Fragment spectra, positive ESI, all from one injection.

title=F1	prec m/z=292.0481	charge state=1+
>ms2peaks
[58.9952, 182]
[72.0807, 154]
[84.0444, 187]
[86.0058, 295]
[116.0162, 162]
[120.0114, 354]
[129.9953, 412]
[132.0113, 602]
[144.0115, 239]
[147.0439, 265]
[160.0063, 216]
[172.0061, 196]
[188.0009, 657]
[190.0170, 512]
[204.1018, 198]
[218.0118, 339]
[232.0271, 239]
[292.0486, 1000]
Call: Tentative composition C10H14NO7S+. tR 1.1 min.

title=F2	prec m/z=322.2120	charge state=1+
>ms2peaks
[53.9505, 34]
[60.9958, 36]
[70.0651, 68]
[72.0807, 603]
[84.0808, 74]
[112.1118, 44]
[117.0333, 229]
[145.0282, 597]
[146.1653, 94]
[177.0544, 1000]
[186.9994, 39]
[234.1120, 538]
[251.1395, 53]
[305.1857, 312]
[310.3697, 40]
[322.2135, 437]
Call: Ion C17H28N3O3+, likely [M+H]+ of C17H27N3O3; structure open. tR 1.1 min.
Chance of each structure for C17H27N3O3 [M+H]+: COc1cc(C=CC(=O)NCCCNCCCCN)ccc1O (in silico), p=18% | COc1cc(C=CC(=O)NCCCCNCCCN)ccc1O, p=16% | something else, p=66%

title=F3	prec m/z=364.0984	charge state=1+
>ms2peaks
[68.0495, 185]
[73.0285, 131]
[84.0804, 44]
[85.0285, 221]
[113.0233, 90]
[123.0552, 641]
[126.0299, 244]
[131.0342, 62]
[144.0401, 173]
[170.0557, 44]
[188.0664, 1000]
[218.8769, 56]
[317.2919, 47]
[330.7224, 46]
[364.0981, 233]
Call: Ion C12H18N3O10+, likely [M+H]+ of C12H17N3O10; structure open. tR 1.2 min.
Chance of each structure for C12H17N3O10 [M+H]+: O=C(O)C1OC(OCCn2c([N+](=O)[O-])cnc2CO)C(O)C(O)C1O, p=47% | O=C(O)C1OC(OCc2ncc([N+](=O)[O-])n2CCO)C(O)C(O)C1O (in silico), p=7% | something else, p=46%

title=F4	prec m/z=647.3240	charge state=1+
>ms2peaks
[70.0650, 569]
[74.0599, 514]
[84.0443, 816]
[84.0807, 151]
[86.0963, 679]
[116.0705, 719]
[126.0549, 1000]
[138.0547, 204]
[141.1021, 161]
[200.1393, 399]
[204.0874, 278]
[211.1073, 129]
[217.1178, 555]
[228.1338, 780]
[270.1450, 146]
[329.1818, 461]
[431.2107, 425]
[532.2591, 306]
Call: Ion C27H47N6O12+, likely [M+H]+ of C27H46N6O12; structure open. tR 3.4 min.

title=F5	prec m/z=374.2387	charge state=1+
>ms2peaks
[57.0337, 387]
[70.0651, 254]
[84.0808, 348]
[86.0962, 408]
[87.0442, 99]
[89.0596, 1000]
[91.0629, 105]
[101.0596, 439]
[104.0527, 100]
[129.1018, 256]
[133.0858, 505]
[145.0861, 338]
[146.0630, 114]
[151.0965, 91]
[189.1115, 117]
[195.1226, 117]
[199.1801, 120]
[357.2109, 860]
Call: Ion formula C15H36NO9+; adduct and structure open. tR 3.6 min.

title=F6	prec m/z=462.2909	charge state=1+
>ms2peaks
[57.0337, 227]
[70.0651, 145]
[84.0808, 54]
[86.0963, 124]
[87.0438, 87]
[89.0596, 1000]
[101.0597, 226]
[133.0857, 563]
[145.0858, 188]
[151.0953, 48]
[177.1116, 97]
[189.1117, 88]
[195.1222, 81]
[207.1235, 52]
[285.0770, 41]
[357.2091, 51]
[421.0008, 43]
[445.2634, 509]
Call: Ion C19H44NO11+, likely [M+NH4]+ of C19H40O11; structure open. tR 3.8 min.
Chance of each structure for C19H40O11 [M+NH4]+: OCCOCCOCCOCCOCC(O)COCCOCCOCCOCCO (in silico), p=6% | OCCOCCOCCOCCOCCOCC(O)COCCOCCOCCO (in silico), p=5% | something else, p=89%

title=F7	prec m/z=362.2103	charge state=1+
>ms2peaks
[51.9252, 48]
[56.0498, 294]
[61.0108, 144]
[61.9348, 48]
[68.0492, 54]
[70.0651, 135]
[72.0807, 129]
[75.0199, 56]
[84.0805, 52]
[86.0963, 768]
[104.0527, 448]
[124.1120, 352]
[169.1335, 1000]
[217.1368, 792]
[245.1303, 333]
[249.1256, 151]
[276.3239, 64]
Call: Ion C16H32N3O4S+, likely [M+H]+ of C16H31N3O4S; structure open. tR 4.1 min.
Chance of each structure for C16H31N3O4S [M+H]+: Leu-Met-Val, CSCCC(NC(=O)C(N)CC(C)C)C(=O)NC(C(=O)O)C(C)C, p=11% | something else, p=89%

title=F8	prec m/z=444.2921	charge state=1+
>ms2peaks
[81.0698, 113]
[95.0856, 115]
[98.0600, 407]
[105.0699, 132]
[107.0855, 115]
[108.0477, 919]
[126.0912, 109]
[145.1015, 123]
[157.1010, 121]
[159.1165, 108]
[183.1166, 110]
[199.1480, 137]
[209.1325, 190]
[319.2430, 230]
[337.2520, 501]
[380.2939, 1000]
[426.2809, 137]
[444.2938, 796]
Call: Formula only (level 4): ion C27H42NO2S+; adduct uncertain. tR 5.6 min.

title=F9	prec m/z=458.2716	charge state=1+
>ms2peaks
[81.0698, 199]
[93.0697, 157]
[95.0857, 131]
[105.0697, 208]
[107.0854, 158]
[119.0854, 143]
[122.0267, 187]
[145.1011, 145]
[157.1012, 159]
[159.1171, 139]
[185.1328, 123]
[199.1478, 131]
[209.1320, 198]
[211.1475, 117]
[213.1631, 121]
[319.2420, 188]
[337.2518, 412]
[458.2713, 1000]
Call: Tentative composition C27H40NO3S+. tR 5.7 min.

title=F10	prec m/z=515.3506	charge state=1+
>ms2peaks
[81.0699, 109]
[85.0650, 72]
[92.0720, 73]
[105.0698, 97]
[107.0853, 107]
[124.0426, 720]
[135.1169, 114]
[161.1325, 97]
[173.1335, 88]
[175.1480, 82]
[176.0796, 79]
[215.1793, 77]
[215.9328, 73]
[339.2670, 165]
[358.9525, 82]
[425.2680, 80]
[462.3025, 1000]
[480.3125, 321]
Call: Ion C27H51N2O5S+, likely [M+NH4]+ of C27H47NO5S; structure open. Likely class: Steroids and steroid derivatives. tR 6.3 min.
Chance of each structure for C27H47NO5S [M+NH4]+: CC(CCC(=O)NCCS(C)(=O)=O)C1CCC2C3C(O)CC4CC(O)CCC4(C)C3CCC12C, p=17% | CC(CCC(=O)NCCS(C)(=O)=O)C1CCC2C3CCC4CC(O)CCC4(C)C3CC(O)C12C, p=10% | something else, p=73%

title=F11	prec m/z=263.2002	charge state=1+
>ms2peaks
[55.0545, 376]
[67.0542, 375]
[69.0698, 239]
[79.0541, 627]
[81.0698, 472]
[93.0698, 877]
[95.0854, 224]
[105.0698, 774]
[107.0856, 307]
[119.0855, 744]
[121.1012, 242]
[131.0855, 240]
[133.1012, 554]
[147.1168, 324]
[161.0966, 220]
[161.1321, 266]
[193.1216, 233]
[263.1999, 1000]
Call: Ion formula C17H27O2+; adduct and structure open. tR 6.8 min.

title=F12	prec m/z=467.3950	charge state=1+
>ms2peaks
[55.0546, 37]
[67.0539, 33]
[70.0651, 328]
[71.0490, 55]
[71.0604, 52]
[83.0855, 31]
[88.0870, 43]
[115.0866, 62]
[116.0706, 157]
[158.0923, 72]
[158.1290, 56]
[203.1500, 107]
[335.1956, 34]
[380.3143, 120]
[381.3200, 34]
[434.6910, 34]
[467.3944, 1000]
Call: Ion C26H51N4O3+, likely [M+H]+ of C26H50N4O3; structure open. tR 7.0 min.

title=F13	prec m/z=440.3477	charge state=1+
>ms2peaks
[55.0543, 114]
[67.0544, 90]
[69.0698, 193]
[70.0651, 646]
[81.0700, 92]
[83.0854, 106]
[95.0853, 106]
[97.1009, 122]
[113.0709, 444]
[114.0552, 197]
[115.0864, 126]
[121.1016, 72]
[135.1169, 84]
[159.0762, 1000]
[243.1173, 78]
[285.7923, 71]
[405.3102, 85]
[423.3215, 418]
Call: Level 3: C24H45N3O4 | [M+H]+ | FA 18:1 amide of citrulline or isomer. The chain is known only by its carbons and double bonds. tR 7.9 min.

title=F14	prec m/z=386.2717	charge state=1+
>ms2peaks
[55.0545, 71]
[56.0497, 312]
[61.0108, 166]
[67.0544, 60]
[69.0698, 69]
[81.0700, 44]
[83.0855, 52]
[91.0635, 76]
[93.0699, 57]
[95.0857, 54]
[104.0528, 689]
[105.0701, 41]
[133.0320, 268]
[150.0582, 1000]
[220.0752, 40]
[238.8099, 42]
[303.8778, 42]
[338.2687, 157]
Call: Ion C21H40NO3S+, likely [M+H]+ of C21H39NO3S; structure open. Likely class: Carboxylic acids and derivatives. tR 8.3 min.

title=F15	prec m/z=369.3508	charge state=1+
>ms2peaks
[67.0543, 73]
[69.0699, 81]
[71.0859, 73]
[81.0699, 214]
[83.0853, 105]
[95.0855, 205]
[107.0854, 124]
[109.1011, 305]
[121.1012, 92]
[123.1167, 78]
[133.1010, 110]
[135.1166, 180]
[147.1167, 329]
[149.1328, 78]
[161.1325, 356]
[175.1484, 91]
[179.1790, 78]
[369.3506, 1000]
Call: Ion formula C27H45+; adduct and structure open. tR 8.9 min.

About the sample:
Species: Mus musculus
Instrument: Q Exactive
Study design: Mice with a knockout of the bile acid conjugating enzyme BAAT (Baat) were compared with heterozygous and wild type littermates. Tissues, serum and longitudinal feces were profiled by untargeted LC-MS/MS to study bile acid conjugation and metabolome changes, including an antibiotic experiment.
Material: ileum
Extract: 70% methanol
Study: BAAT knockout mouse metabolome
